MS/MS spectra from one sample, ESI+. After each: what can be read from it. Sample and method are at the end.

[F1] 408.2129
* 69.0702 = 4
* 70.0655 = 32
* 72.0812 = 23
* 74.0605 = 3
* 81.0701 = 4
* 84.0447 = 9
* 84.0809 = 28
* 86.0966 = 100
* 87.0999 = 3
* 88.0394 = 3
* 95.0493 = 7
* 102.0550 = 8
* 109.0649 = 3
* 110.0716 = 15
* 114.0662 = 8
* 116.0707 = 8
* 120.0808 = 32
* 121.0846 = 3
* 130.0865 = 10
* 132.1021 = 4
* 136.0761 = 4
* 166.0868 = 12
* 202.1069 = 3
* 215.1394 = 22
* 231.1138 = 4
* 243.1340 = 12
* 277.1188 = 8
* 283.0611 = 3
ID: Fragment formulas: 120.0808 C8H10N+, 86.0966 C5H12N+, 70.0655 C4H8N+. C20H30N3O6+; most likely C20H29N3O6 as [M+H]+. No structure assigned. Retention 2.9 min.

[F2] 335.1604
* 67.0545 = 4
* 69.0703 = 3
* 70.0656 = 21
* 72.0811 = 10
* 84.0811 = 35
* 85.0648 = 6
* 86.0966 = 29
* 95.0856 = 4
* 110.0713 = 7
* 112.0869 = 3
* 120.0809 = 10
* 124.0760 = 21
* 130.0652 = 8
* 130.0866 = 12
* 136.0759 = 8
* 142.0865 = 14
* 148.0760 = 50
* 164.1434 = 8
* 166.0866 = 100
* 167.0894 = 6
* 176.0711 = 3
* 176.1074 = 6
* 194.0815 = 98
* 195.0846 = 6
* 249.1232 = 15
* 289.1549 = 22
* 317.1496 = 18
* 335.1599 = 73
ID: Fragments: 194.0815 C10H12NO3+, 166.0866 C9H12NO2+, 148.0760 C9H10NO+. Best formula C17H22N2O5 as [M+H]+; not identified further. Retention 2.8 min.

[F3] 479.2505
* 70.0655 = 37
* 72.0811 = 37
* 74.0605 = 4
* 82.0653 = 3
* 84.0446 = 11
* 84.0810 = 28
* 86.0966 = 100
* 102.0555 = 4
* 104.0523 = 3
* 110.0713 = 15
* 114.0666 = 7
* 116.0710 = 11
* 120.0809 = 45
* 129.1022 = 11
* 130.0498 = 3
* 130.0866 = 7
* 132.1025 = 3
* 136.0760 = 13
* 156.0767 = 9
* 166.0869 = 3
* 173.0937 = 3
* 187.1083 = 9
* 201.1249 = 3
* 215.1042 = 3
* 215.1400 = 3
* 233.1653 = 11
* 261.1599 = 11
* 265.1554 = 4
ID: Peaks explained: 120.0809 C8H10N+, 110.0713 C5H8N3+, 86.0966 C5H12N+, 84.0810 C5H10N+, 72.0811 C4H10N+, 70.0655 C4H8N+. C23H35N4O7+; most likely C23H34N4O7 as [M+H]+. No structure assigned. Retention 2.9 min.

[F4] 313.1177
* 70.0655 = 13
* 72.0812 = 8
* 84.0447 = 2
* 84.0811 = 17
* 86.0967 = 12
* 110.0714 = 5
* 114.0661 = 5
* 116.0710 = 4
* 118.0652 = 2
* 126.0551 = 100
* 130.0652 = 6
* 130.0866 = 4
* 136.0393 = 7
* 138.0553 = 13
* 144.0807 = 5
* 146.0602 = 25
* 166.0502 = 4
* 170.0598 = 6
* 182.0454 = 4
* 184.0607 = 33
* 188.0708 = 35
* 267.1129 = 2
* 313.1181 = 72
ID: Main product ions: 188.0708 C11H10NO2+, 184.0607 C8H10NO4+, 146.0602 C9H8NO+, 126.0551 C6H8NO2+. C17H17N2O4+; most likely C17H16N2O4 as [M+H]+. No structure assigned. Retention 2.7 min.
Possible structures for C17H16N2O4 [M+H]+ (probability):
- Calipyridone C, Cc1cc(O)cc(=O)n1C(Cc1c[nH]c2ccccc12)C(=O)O, p=0.50
- 2-(2,6-dihydroxyanilino)-3-(1H-indol-3-yl)propanoic acid, O=C(O)C(Cc1c[nH]c2ccccc12)Nc1c(O)cccc1O, p=0.03
- something else, p=0.47

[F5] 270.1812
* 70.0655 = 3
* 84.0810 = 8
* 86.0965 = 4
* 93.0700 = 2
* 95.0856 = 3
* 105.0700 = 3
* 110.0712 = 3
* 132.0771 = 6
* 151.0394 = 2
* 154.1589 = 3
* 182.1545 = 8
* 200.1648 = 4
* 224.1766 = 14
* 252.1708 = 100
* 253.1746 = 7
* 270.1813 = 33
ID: Fragments: 252.1708 C13H22N3O2+, 224.1766 C12H22N3O+, 200.1648 C11H22NO2+, 182.1545 C11H20NO+, 132.0771 C4H10N3O2+, 84.0810 C5H10N+. C13H24N3O3+; most likely C13H23N3O3 as [M+H]+. No structure assigned. Retention 3.0 min.

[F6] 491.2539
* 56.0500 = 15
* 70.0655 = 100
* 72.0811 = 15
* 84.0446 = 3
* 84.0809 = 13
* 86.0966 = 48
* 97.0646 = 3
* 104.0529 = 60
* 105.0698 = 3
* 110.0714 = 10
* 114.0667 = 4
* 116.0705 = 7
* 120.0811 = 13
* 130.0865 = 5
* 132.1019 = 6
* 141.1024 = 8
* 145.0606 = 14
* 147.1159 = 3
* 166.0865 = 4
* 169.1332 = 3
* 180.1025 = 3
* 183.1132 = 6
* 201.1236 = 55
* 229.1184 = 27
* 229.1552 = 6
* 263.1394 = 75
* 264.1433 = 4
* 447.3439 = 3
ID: Peaks explained: 263.1394 C14H19N2O3+, 201.1236 C9H17N2O3+, 70.0655 C4H8N+. C24H35N4O7+; most likely C24H34N4O7 as [M+H]+. No structure assigned. Retention 3.3 min.
Possible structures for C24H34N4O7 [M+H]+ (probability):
- CC(C)C(NC(=O)C(N)CCC(=O)O)C(=O)N1CCCC1C(=O)NC(Cc1ccccc1)C(=O)O (in silico), p=0.17
- CCC(C)C(NC(=O)C(N)CC(=O)O)C(=O)N1CCCC1C(=O)NC(Cc1ccccc1)C(=O)O, p=0.10
- something else, p=0.73

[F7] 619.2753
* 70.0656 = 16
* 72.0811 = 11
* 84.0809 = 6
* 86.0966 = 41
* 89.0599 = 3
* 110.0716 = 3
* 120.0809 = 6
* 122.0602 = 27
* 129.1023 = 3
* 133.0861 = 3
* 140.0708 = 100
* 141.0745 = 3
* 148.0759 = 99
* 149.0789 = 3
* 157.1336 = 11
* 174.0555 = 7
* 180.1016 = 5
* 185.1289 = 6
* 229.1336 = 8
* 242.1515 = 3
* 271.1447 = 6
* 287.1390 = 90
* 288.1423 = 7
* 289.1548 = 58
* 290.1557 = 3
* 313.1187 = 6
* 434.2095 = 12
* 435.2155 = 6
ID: Peaks explained: 289.1548 C16H21N2O3+, 287.1390 C16H19N2O3+, 148.0759 C9H10NO+, 140.0708 C7H10NO2+. C33H39N4O8+; most likely C33H38N4O8 as [M+H]+. No structure assigned. Likely class: Tetrapyrroles and derivatives. Retention 3.5 min.
Possible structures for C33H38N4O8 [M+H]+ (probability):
- C=CC1=C(C)C(Cc2[nH]c(C3c4[nH]c(CC5NC(=O)C(C)=C5CCO)c(C)c4C(=O)C3C(=O)O)c(CCC(=O)O)c2C)NC1=O (in silico), p=0.19
- something else, p=0.81

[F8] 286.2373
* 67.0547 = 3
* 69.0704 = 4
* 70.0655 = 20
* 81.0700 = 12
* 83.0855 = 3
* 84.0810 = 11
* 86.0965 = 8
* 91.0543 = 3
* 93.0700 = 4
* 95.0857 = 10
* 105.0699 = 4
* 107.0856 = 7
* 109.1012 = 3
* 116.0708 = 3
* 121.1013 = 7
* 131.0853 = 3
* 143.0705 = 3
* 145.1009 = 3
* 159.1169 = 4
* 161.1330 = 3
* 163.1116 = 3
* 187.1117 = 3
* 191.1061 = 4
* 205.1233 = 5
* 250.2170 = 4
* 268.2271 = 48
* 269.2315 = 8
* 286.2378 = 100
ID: Main product ions: 268.2271 C16H30NO2+, 70.0655 C4H8N+. C16H32NO3+; most likely C16H31NO3 as [M+H]+. No structure assigned. Retention 3.4 min.
Possible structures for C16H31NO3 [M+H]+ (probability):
- CC1NC(CCCCCCCCCC(=O)O)CCC1O (in silico), p=0.13
- something else, p=0.87

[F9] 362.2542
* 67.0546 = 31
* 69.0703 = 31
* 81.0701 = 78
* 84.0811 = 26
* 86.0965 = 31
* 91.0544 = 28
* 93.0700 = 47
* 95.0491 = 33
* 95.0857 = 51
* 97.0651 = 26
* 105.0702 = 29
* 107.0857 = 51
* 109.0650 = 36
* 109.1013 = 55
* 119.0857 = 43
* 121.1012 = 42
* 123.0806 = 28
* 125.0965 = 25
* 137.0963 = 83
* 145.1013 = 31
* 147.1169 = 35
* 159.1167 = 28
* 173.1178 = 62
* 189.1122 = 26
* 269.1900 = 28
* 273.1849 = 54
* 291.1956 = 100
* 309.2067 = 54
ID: Assigned ions: 291.1956 C18H27O3+, 173.1178 C9H17O3+, 137.0963 C9H13O+, 81.0701 C6H9+. Composition C18H36NO6+; not identified further. Retention 3.4 min.

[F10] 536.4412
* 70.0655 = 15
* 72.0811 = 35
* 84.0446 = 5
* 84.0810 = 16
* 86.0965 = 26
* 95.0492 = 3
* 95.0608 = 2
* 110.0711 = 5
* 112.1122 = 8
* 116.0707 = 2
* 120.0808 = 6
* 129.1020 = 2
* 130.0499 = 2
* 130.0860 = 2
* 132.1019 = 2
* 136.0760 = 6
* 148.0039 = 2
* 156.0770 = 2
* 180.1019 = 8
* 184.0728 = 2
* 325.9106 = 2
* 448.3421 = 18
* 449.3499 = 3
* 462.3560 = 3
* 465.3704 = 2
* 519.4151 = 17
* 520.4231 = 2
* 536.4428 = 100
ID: Peaks explained: 86.0965 C5H12N+, 72.0811 C4H10N+. Best ion formula, uncertain: C31H58N3O4+. Retention 3.3 min.

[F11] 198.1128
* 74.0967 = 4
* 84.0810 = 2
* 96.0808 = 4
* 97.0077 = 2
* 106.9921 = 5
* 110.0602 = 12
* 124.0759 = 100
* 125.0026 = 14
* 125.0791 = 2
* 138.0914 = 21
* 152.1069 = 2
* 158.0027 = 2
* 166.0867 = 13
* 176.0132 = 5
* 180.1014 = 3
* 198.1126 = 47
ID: Main product ions: 166.0867 C9H12NO2+, 138.0914 C8H12NO+, 124.0759 C7H10NO+. C10H16NO3+; most likely C10H15NO3 as [M+H]+. No structure assigned. Retention 3.0 min.

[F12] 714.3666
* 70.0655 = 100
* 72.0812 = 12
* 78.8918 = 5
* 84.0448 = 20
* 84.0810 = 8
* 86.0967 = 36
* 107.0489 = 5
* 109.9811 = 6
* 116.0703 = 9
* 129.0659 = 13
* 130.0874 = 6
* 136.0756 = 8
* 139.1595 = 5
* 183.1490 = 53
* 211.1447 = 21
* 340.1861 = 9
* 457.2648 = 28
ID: Peaks explained: 211.1447 C11H19N2O2+, 183.1490 C10H19N2O+, 86.0967 C5H12N+, 70.0655 C4H8N+. C31H52N7O12+; most likely C31H51N7O12 as [M+H]+. No structure assigned. Likely class: Carboxylic acids and derivatives. Retention 2.8 min.

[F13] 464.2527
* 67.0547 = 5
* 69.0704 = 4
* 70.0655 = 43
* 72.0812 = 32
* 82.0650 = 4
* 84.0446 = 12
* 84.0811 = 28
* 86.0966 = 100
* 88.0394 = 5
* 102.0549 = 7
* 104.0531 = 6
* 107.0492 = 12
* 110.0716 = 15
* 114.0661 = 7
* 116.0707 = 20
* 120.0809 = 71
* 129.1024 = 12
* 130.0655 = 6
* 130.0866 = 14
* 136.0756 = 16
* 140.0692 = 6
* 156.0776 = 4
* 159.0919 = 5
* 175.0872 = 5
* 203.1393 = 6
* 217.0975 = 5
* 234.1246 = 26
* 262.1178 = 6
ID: C22H34N5O6+; most likely C22H33N5O6 as [M+H]+. No structure assigned. Likely class: Polypeptides. Retention 2.8 min.
Possible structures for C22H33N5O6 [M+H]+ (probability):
- CC(C)CC(NC(=O)C(Cc1ccccc1)NC(=O)C(N)CC(N)=O)C(=O)NC(C)C(=O)O (in silico), p=0.12
- CCC(C)C(NC(=O)C(Cc1ccccc1)NC(=O)C(N)CC(N)=O)C(=O)NC(C)C(=O)O (in silico), p=0.06
- something else, p=0.82

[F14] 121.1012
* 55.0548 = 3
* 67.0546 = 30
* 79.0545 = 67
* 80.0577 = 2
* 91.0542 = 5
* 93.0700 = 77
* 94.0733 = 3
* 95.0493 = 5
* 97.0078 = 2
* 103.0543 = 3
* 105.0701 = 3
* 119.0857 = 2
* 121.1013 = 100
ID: Peaks explained: 105.0701 C8H9+, 93.0700 C7H9+, 91.0542 C7H7+, 79.0545 C6H7+, 67.0546 C5H7+. Composition C9H13+; not identified further. Retention 2.6 min.

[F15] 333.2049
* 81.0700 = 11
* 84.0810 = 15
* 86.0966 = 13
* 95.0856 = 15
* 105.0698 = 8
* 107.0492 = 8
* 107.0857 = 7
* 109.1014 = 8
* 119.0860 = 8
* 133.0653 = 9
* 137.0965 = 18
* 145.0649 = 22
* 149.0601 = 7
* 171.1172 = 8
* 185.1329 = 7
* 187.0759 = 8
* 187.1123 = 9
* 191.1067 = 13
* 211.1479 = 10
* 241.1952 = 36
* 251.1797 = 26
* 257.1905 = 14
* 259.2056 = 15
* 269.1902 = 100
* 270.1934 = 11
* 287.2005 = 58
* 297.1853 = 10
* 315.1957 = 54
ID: Fragment formulas: 315.1957 C20H27O3+, 287.2005 C19H27O2+, 269.1902 C19H25O+. Precursor ion composition C20H29O4+; no structure assigned. Retention 3.2 min.

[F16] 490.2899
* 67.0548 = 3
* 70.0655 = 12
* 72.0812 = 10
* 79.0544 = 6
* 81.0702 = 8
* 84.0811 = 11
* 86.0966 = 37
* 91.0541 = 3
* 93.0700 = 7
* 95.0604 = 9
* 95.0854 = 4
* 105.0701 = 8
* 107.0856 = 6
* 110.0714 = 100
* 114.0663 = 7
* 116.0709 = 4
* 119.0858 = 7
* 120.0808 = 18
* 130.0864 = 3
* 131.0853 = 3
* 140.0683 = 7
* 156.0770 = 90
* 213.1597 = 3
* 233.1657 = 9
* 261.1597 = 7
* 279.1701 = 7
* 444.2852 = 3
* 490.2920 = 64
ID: Fragment formulas: 156.0770 C6H10N3O2+, 110.0714 C5H8N3+, 86.0966 C5H12N+. Level 4: C26H39N3O6 | [M+H]+. Retention 3.6 min.

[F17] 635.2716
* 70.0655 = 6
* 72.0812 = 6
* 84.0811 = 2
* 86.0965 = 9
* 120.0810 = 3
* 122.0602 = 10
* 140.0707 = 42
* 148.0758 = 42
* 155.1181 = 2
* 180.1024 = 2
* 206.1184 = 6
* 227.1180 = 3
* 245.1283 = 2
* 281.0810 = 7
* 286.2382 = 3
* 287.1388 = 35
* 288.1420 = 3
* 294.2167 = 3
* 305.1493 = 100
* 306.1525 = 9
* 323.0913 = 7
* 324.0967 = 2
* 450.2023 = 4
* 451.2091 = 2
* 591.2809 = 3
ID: C33H39N4O9+; most likely C33H38N4O9 as [M+H]+. No structure assigned. Retention 3.3 min.

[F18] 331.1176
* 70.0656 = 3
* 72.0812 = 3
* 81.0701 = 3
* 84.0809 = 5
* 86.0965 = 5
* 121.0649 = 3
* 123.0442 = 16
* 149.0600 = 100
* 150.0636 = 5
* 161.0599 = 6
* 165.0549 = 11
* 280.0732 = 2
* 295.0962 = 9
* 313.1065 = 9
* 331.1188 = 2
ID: Main product ions: 149.0600 C9H9O2+, 123.0442 C7H7O2+. C18H19O6+; most likely C18H18O6 as [M+H]+. No structure assigned. Likely class: Furanoid lignans. Retention 2.9 min.
Possible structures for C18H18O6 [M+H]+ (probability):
- 3,4-bis[(3,4-dihydroxyphenyl)methyl]oxolan-2-one, O=C1OCC(Cc2ccc(O)c(O)c2)C1Cc1ccc(O)c(O)c1, p=0.13
- O=C1OCC(Cc2cc(O)cc(O)c2)C1Cc1cc(O)cc(O)c1 (in silico), p=0.06
- something else, p=0.81

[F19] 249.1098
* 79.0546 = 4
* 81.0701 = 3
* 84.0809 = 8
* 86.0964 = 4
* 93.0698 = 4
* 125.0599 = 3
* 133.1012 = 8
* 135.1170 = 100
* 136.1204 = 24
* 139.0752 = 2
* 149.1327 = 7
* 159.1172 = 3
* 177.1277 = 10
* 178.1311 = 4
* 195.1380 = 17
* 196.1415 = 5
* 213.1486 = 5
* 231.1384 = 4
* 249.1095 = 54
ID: Composition C12H18NaO4+; not identified further. Another ion of the same compound would help confirm this. Retention 2.7 min.

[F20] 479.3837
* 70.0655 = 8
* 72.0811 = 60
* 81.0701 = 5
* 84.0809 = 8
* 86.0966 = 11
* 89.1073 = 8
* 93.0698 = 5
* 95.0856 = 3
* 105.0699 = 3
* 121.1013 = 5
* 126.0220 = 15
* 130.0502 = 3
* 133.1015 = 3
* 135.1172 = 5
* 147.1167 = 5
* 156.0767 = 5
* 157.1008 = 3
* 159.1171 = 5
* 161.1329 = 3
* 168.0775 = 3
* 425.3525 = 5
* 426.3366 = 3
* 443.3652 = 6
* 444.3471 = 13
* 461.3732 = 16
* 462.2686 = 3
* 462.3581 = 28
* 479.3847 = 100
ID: Assigned ions: 462.3581 C28H48NO4+, 461.3732 C28H49N2O3+, 444.3471 C28H46NO3+, 86.0966 C5H12N+, 72.0811 C4H10N+, 70.0655 C4H8N+. C28H51N2O4+; most likely C28H50N2O4 as [M+H]+. No structure assigned. Likely class: Steroids and steroid derivatives. Retention 3.6 min.
Possible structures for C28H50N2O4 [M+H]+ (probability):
- CC(CCC(=O)NCCCCN)C1CCC2C3C(O)C(O)C4CC(O)CCC4(C)C3CCC12C (in silico), p=0.17
- Putrescine-CA, CC(CCC(=O)NCCCCN)C1CCC2C3C(O)CC4CC(O)CCC4(C)C3CC(O)C12C, p=0.04
- something else, p=0.79

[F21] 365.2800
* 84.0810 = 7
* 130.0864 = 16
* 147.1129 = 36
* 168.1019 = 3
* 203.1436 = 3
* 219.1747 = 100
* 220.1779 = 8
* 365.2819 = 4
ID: Fragment formulas: 219.1747 C15H23O+, 147.1129 C6H15N2O2+, 130.0864 C6H12NO2+. C21H37N2O3+; most likely C21H36N2O3 as [M+H]+. No structure assigned. Likely class: Carboxylic acids and derivatives. Retention 3.6 min.
Possible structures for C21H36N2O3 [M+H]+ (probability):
- CC(C)(C)c1cc(CNCCCCC(N)C(=O)O)cc(C(C)(C)C)c1O (in silico), p=0.20
- something else, p=0.80

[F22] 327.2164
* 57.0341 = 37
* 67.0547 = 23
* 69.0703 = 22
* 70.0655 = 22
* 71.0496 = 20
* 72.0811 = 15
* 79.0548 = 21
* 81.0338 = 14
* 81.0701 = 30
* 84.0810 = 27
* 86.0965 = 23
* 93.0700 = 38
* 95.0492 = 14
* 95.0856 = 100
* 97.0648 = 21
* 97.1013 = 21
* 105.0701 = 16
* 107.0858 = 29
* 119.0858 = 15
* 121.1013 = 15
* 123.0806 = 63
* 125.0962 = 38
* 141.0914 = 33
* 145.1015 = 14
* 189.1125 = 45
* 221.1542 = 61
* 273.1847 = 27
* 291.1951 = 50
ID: Peaks explained: 123.0806 C8H11O+, 95.0856 C7H11+. Formula only (level 4): ion C18H31O5+; adduct uncertain. Retention 3.0 min.
